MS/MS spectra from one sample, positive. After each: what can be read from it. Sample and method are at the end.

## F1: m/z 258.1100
60.082 | 2 "C3H10N+ loss of C5H11O6P"
86.097 | 8 "C5H12N+ loss of C3H9O6P"
104.107 | 100 "C5H14NO+ loss of C3H7O5P"
125.000 | 11 "C2H6O4P+ loss of C6H15NO2"
184.073 | 7 "C5H15NO4P+ loss of C3H6O2"
258.110 | 25 "C8H21NO6P+ (precursor)"
Assignment: Level 2: Glycero-3-phosphocholine | C8H21NO6P | [M]+ | O(CC[N+](C)(C)C)P(=O)(O)OCC(O)CO. Compound class: Lipids and lipid-like molecules > Glycerophospholipids. It comes off at 1.6 min.

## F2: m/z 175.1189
60.056 | 51
70.066 | 100 "C4H8N+ loss of C2H7N3O2"
72.081 | 4
84.081 | 8
88.022 | 3
112.087 | 4
113.071 | 2
116.071 | 60 "C5H10NO2+ from *CCCC(N)C(=O)O"
130.088 | 4
130.098 | 20 "C5H12N3O+ loss of CH3NO"
132.021 | 8
134.019 | 3
158.092 | 21 "C6H12N3O2+ loss of NH3"
159.076 | 2
175.119 | 90 "C6H15N4O2+ (precursor)"
Assignment: C6H14N4O2, seen as [M+H]+. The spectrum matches Arginine, N=C(N)NCCCC(N)C(=O)O (MSI level 2). Class: Organic acids and derivatives / Carboxylic acids and derivatives. It comes off at 1.6 min.

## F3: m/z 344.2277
87.045 | 3
89.060 | 100 "C4H9O2+ from *CCOCCO"
133.086 | 55 "C6H13O3+ from *CCOCCOCCO"
177.112 | 13 "C8H17O4+ from *CCOCCOCCOCCO"
221.138 | 3
239.149 | 3
327.201 | 77
328.204 | 5
344.227 | 3 "C14H34NO8+ (precursor)"
Assignment: Best structure, with high confidence: heptaethylene glycol, OCCOCCOCCOCCOCCOCCOCCO (C14H30O8, [M+NH4]+). Likely class: Organooxygen compounds. It comes off at 1.6 min.
Structure candidates for C14H30O8 [M+NH4]+, most likely first: heptaethylene glycol, OCCOCCOCCOCCOCCOCCOCCO (0.96) | something else (0.04)

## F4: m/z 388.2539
87.044 | 4
89.060 | 100 "C4H9O2+ from *CCOCCO"
96.922 | 2
133.086 | 51 "C6H13O3+ from *CCOCCOCCO"
177.112 | 16 "C8H17O4+ from *CCOCCOCCOCCO"
283.174 | 3
327.202 | 2
371.227 | 65
372.231 | 6
388.254 | 6 "C16H38NO9+ (precursor)"
Assignment: Best structure, with high confidence: Octaethylene glycol, OCCOCCOCCOCCOCCOCCOCCOCCO (C16H34O9, [M+NH4]+). Likely class: Organooxygen compounds. It comes off at 1.6 min.
Structure candidates for C16H34O9 [M+NH4]+, most likely first: Octaethylene glycol, OCCOCCOCCOCCOCCOCCOCCOCCO (0.92) | something else (0.08)

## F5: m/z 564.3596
73.065 | 2
80.948 | 4
87.045 | 11 "C4H7O2+"
89.060 | 100 "C4H9O2+ from *CCOCCO"
96.922 | 11
98.919 | 6
112.896 | 8
114.893 | 4
131.070 | 3
133.086 | 49 "C6H13O3+ from *CCOCCOCCO"
135.003 | 3
150.977 | 2
177.112 | 16 "C8H17O4+ from *CCOCCOCCOCCO"
221.138 | 4 "C10H21O5+ from *CCOCCOCCOCCOCCO"
481.263 | 2
547.332 | 35
548.336 | 5
564.359 | 15 "C24H54NO13+ (precursor)"
Assignment: Best structure, with high confidence: dodecaethylene glycol, OCCOCCOCCOCCOCCOCCOCCOCCOCCOCCOCCOCCO (C24H50O13, [M+NH4]+). Likely class: Organooxygen compounds. It comes off at 1.7 min.
Structure candidates for C24H50O13 [M+NH4]+, most likely first: dodecaethylene glycol, OCCOCCOCCOCCOCCOCCOCCOCCOCCOCCOCCOCCO (0.94) | something else (0.06)

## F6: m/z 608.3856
80.948 | 5
87.045 | 12 "C4H7O2+"
89.060 | 100 "C4H9O2+"
92.021 | 2
96.922 | 7
98.920 | 3
112.896 | 20
114.893 | 6
131.070 | 4
133.086 | 52 "C6H13O3+"
135.002 | 6
150.977 | 6
175.097 | 2
177.112 | 15 "C8H17O4+"
221.138 | 4
525.286 | 3
541.261 | 3
591.359 | 31 "C26H55O14+ loss of NH3"
592.359 | 3
608.385 | 19 "C26H58NO14+ (precursor)"
Assignment: HO-PEG13-OH, OCCOCCOCCOCCOCCOCCOCCOCCOCCOCCOCCOCCOCCO or a close isomer (C26H54O14, [M+NH4]+). Likely class: Organooxygen compounds. It comes off at 1.7 min.
Structure candidates for C26H54O14 [M+NH4]+, most likely first: HO-PEG13-OH, OCCOCCOCCOCCOCCOCCOCCOCCOCCOCCOCCOCCOCCO (0.46) | something else (0.54)

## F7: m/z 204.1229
60.082 | 14 "C3H10N+ loss of C6H8O4"
84.081 | 4
85.029 | 100 "C4H5O2+ loss of C5H13NO2"
118.065 | 4
132.081 | 3
142.086 | 2
144.081 | 6
144.101 | 4 "C7H14NO2+ loss of C2H4O2"
145.049 | 13 "C6H9O4+ loss of C3H9N"
146.060 | 31
159.092 | 4
162.050 | 5
188.070 | 46
204.123 | 41 "C9H18NO4+ (precursor)"
Assignment: Composition C9H18NO4+; not identified further. It comes off at 1.8 min.

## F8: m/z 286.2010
60.082 | 7 "C3H10N+"
85.029 | 100 "C4H5O2+"
97.102 | 4 "C7H13+ loss of C8H15NO4"
144.102 | 2
227.127 | 11
286.201 | 52 "C15H28NO4+ (precursor)"
Assignment: Composition C15H28NO4+; not identified further. Likely class: Fatty Acyls. It comes off at 1.9 min.

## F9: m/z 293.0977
60.045 | 3 "C2H6NO+"
74.061 | 6 "C3H8NO+"
86.061 | 9 "C4H8NO+"
88.040 | 8 "C3H6NO2+"
92.021 | 2
97.065 | 3
102.055 | 4 "C4H8NO2+ loss of C6H9NO6"
114.055 | 11 "C5H8NO2+ loss of C5H9NO6"
115.076 | 3
123.080 | 2
132.066 | 67 "C5H10NO3+ loss of C5H7NO5"
160.060 | 100 "C6H10NO4+ from *CCN(CC(=O)O)CC(=O)O"
161.064 | 3
232.071 | 3
247.092 | 3 "C9H15N2O6+ loss of CH2O2"
293.098 | 20 "C10H17N2O8+ (precursor)"
Assignment: Level 2: EDTA | C10H16N2O8 | [M+H]+ | O=C(O)CN(CCN(CC(=O)O)CC(=O)O)CC(=O)O. Class: Carboxylic acids and derivatives. It comes off at 1.9 min.

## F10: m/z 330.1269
56.965 | 3
60.082 | 6 "C3H10N+"
69.070 | 2
85.029 | 44 "C4H5O2+"
86.032 | 6
91.054 | 2
93.070 | 6 "C7H9+"
98.984 | 2
109.101 | 5 "C8H13+"
120.081 | 31 "C8H10N+"
123.042 | 2
123.117 | 2
127.112 | 2
136.076 | 9 "C8H10NO+ from *c1ncc(C)c(OC)c1C"
149.071 | 44 "C8H9N2O+ from *c1nc2ccc(OC)cc2[nH]1"
150.091 | 21 "C9H12NO+ from *Cc1ncc(C)c(OC)c1C"
151.099 | 12 "C9H13NO+•"
163.075 | 3
168.102 | 23 "C9H14NO2+ loss of C8H6N2S"
182.063 | 81 "C9H12NOS+ from *SCc1ncc(C)c(OC)c1C"
183.065 | 4
225.054 | 5
243.065 | 3
255.119 | 2
282.122 | 2
287.055 | 5
297.147 | 14
305.066 | 2
330.127 | 100 "C17H20N3O2S+ (precursor)"
Assignment: Best structure, with high confidence: Ufiprazole, COc1ccc2nc(SCc3ncc(C)c(OC)c3C)[nH]c2c1 (C17H19N3O2S, [M+H]+). Likely class: Benzimidazoles. It comes off at 1.9 min.
Structure candidates for C17H19N3O2S [M+H]+, most likely first: Ufiprazole, COc1ccc2nc(SCc3ncc(C)c(OC)c3C)[nH]c2c1 (0.98) | something else (0.02)

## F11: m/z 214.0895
67.055 | 5 "C5H7+ loss of C5H9NO2S"
69.070 | 6 "C5H9+ loss of C5H7NO2S"
81.070 | 8 "C6H9+ loss of C4H7NO2S"
83.086 | 5 "C6H11+ loss of C4H5NO2S"
85.065 | 4 "C5H9O+ loss of C5H7NOS"
88.076 | 11 "C4H10NO+ loss of C6H6OS"
93.070 | 4 "C7H9+ loss of C3H7NO2S"
95.086 | 15 "C7H11+ loss of C3H5NO2S"
97.065 | 4 "C6H9O+ loss of C4H7NOS"
106.065 | 5 "C7H8N+ loss of C3H8O2S"
107.086 | 4 "C8H11+ loss of C2H5NO2S"
109.102 | 11 "C8H13+ loss of C2H3NO2S"
111.044 | 3 "C6H7O2+ loss of C4H9NS"
111.081 | 6 "C7H11O+ loss of C3H5NOS"
119.086 | 4 "C9H11+ loss of CH5NO2S"
121.101 | 11 "C9H13+ loss of CH3NO2S"
123.068 | 6 "C7H9NO+•"
123.081 | 5 "C8H11O+ loss of C2H5NOS"
128.046 | 3
136.051 | 4
136.075 | 10 "C8H10NO+ loss of C2H6OS"
137.096 | 12 "C9H13O+ loss of CH3NOS"
138.091 | 33 "C8H12NO+ loss of C2H4OS"
139.075 | 10 "C8H11O2+ loss of C2H5NS"
149.096 | 4 "C10H13O+ loss of H3NOS"
149.133 | 4
151.099 | 30 "C9H13NO+•"
152.071 | 5 "C8H10NO2+ loss of C2H6S"
161.132 | 5
166.086 | 7 "C9H12NO2+ loss of CH4S"
167.094 | 4 "C9H13NO2+•"
168.077 | 8
177.127 | 5
195.138 | 6
196.042 | 5
214.089 | 100 "C10H16NO2S+ (precursor)"
Assignment: Best ion formula, uncertain: C10H16NO2S+. It comes off at 1.9 min.
Structure candidates for C10H15NO2S [M+H]+, most likely first: CC1(C)C2CCC13CS(=O)(=O)N=C3C2 (0.12) | something else (0.88)

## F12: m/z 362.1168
59.061 | 2
60.081 | 2
93.070 | 7 "C7H9+"
97.065 | 4 "C6H9O+"
99.044 | 4 "C5H7O2+"
111.081 | 2
113.060 | 3 "C6H9O2+"
120.081 | 29 "C8H10N+"
136.076 | 11 "C8H10NO+ from *c1ncc(C)c(OC)c1C"
149.071 | 35 "C8H9N2O+ from *c1nc2ccc(OC)cc2[nH]1"
150.091 | 30 "C9H12NO+ from *Cc1ncc(C)c(OC)c1C"
151.099 | 15 "C9H13NO+•"
152.070 | 3 "C8H10NO2+"
166.086 | 14 "C9H12NO2+ loss of C8H8N2O2S"
167.027 | 3 "C7H7N2OS+ loss of C10H13NO3"
168.102 | 61 "C9H14NO2+ loss of C8H6N2O2S"
169.106 | 2
195.022 | 22 "C8H7N2O2S+ loss of C9H13NO2"
196.043 | 3 "C9H10NO2S+ loss of C8H10N2O2"
214.053 | 15
268.107 | 3
283.132 | 5
298.155 | 25
362.116 | 100 "C17H20N3O4S+ (precursor)"
Assignment: Best structure, with high confidence: Omeprazole sulfone, COc1ccc2nc(S(=O)(=O)Cc3ncc(C)c(OC)c3C)[nH]c2c1 (C17H19N3O4S, [M+H]+). Likely class: Benzimidazoles. It comes off at 1.9 min.
Structure candidates for C17H19N3O4S [M+H]+, most likely first: Omeprazole sulfone, COc1ccc2nc(S(=O)(=O)Cc3ncc(C)c(OC)c3C)[nH]c2c1 (0.93) | something else (0.07)

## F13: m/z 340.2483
58.066 | 28 "C3H8N+"
59.074 | 26
60.082 | 10 "C3H10N+"
67.055 | 2
81.070 | 8 "C6H9+"
85.029 | 100 "C4H5O2+"
93.070 | 2
95.086 | 10 "C7H11+"
109.102 | 4
137.133 | 3
144.102 | 5 "C7H14NO2+ loss of C12H20O2"
161.132 | 3
179.143 | 3
281.174 | 5
340.248 | 81 "C19H34NO4+ (precursor)"
Assignment: Lipid: CAR 12:2 (C19H33NO4, [M+H]+). It comes off at 1.9 min.

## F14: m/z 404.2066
69.034 | 13 "C4H5O+"
83.050 | 4 "C5H7O+"
85.029 | 4
93.070 | 11 "C7H9+"
105.070 | 100 "C8H9+"
106.073 | 4
111.044 | 4 "C6H7O2+"
119.049 | 4
121.065 | 45 "C8H9O+"
129.055 | 5 "C6H9O3+"
147.065 | 6 "C6H11O4+"
267.123 | 6 "C14H19O5+ loss of C8H11NO"
387.180 | 11
Assignment: Ion C22H30NO6+, likely [M+NH4]+ of C22H26O6; structure open. It comes off at 1.9 min.
Structure candidates for C22H26O6 [M+NH4]+, most likely first: Cc1ccc(C2OC3COC(c4ccc(C)cc4)OC3C(C(O)CO)O2)cc1 (0.47) | Cc1ccc(C2OCC(C(O)C(O)C3COC(c4ccc(C)cc4)O3)O2)cc1 (0.09) | Cc1ccccc1C1OC2COC(c3ccccc3C)OC2C(C(O)CO)O1 (0.04) | Cc1ccc(C2OCC(C3OC(c4ccc(C)cc4)OC3C(O)CO)O2)cc1 (0.03) | something else (0.37)

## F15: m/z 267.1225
55.055 | 3
57.034 | 11 "C3H5O+"
61.029 | 13 "C2H5O2+"
69.034 | 60 "C4H5O+ loss of C10H14O4"
71.050 | 4
73.029 | 3
81.034 | 5 "C5H5O+ loss of C9H14O4"
83.050 | 18 "C5H7O+ loss of C9H12O4"
85.029 | 18 "C4H5O2+ loss of C10H14O3"
87.045 | 3
91.039 | 11 "C3H7O3+ loss of C11H12O2"
91.055 | 5 "C7H7+ loss of C7H12O5"
93.070 | 40 "C7H9+ loss of C7H10O5"
95.050 | 2
99.044 | 5 "C5H7O2+ loss of C9H12O3"
103.039 | 2
105.070 | 8 "C8H9+ loss of C6H10O5"
111.044 | 12 "C6H7O2+ loss of C8H12O3"
119.049 | 14 "C8H7O+ loss of C6H12O4"
121.065 | 100 "C8H9O+ loss of C6H10O4"
122.068 | 3
123.081 | 4
129.055 | 14 "C6H9O3+ loss of C8H10O2"
147.065 | 13 "C6H11O4+ loss of C8H8O"
267.121 | 2 "C14H19O5+ (precursor)"
Assignment: Composition C14H19O5+; not identified further. It comes off at 2.0 min.
Structure candidates for C14H20O6 [M+H-H2O]+, most likely first: Cc1ccc(C2OC(CO)C(O)C(C(O)CO)O2)cc1 (0.06) | Cc1ccc(C2OCC(O)C(C(O)C(O)CO)O2)cc1 (0.06) | something else (0.88)

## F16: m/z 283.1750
87.045 | 3 "C4H7O2+ loss of C8H20O5"
89.060 | 100 "C4H9O2+ from *CCOCCO"
119.049 | 28
133.086 | 41 "C6H13O3+ from *CCOCCOCCO"
177.112 | 11 "C8H17O4+ from *CCOCCOCCOCCO"
239.148 | 4
283.175 | 13 "C12H27O7+ (precursor)"
Assignment: [M+H]+, C12H26O7, OCCOCCOCCOCCOCCOCCO, Hexaethylene glycol [level 2]. Belongs to Organic oxygen compounds > Organooxygen compounds. It comes off at 2.0 min.

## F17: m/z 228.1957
55.055 | 11 "C4H7+ loss of C9H19NO2"
67.055 | 29 "C5H7+ loss of C8H19NO2"
69.071 | 20 "C5H9+ loss of C8H17NO2"
71.050 | 4
79.055 | 6 "C6H7+ loss of C7H19NO2"
81.070 | 40 "C6H9+ loss of C7H17NO2"
83.086 | 39 "C6H11+ loss of C7H15NO2"
84.960 | 11
85.065 | 6 "C5H9O+ loss of C8H17NO"
91.055 | 4 "C7H7+ loss of C6H19NO2"
93.070 | 12 "C7H9+ loss of C6H17NO2"
95.086 | 100 "C7H11+ loss of C6H15NO2"
97.065 | 10 "C6H9O+ loss of C7H17NO"
97.102 | 25 "C7H13+ loss of C6H13NO2"
99.081 | 5 "C6H11O+ loss of C7H15NO"
105.070 | 5 "C8H9+ loss of C5H17NO2"
106.066 | 4 "C7H8N+ loss of C6H18O2"
107.086 | 8 "C8H11+ loss of C5H15NO2"
109.102 | 51 "C8H13+ loss of C5H13NO2"
111.081 | 11 "C7H11O+ loss of C6H15NO"
119.086 | 12 "C9H11+ loss of C4H15NO2"
121.101 | 6 "C9H13+ loss of C4H13NO2"
123.080 | 5 "C8H11O+ loss of C5H15NO"
123.117 | 9 "C9H15+ loss of C4H11NO2"
133.101 | 15 "C10H13+ loss of C3H13NO2"
135.117 | 5 "C10H15+ loss of C3H11NO2"
137.096 | 9
147.117 | 8 "C11H15+ loss of C2H11NO2"
149.133 | 6 "C11H17+ loss of C2H9NO2"
151.148 | 8 "C11H19+ loss of C2H7NO2"
175.148 | 51 "C13H19+ loss of 2 H2O + NH3"
186.058 | 7
193.159 | 27 "C13H21O+ loss of H2O + NH3"
210.185 | 7 "C13H24NO+ loss of H2O"
211.169 | 10 "C13H23O2+ loss of NH3"
228.196 | 9 "C13H26NO2+ (precursor)"
Assignment: Composition C13H26NO2+; not identified further. Likely class: Fatty Acyls. It comes off at 2.0 min.

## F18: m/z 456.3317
60.082 | 14 "C3H10N+"
67.055 | 4 "C5H7+"
69.045 | 17
69.070 | 3 "C5H9+"
81.071 | 7 "C6H9+"
83.086 | 3
85.029 | 75 "C4H5O2+"
93.070 | 6 "C7H9+"
95.086 | 5 "C7H11+"
107.086 | 4 "C8H11+"
109.102 | 2
121.101 | 10 "C9H13+"
123.042 | 3
133.101 | 3
135.117 | 7 "C10H15+"
144.102 | 6 "C7H14NO2+"
147.117 | 3
149.133 | 3 "C11H17+"
277.217 | 10 "C18H29O2+ loss of C7H17NO4"
361.237 | 3
379.248 | 2
456.331 | 100 "C25H46NO6+ (precursor)"
Assignment: Lipid: CAR 18:2;O2 (C25H45NO6, [M+H]+). It comes off at 2.0 min.

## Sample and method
MS platform: Q-Exactive MS
Study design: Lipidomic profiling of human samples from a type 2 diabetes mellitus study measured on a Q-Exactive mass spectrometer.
Run type: pooled QC
Study: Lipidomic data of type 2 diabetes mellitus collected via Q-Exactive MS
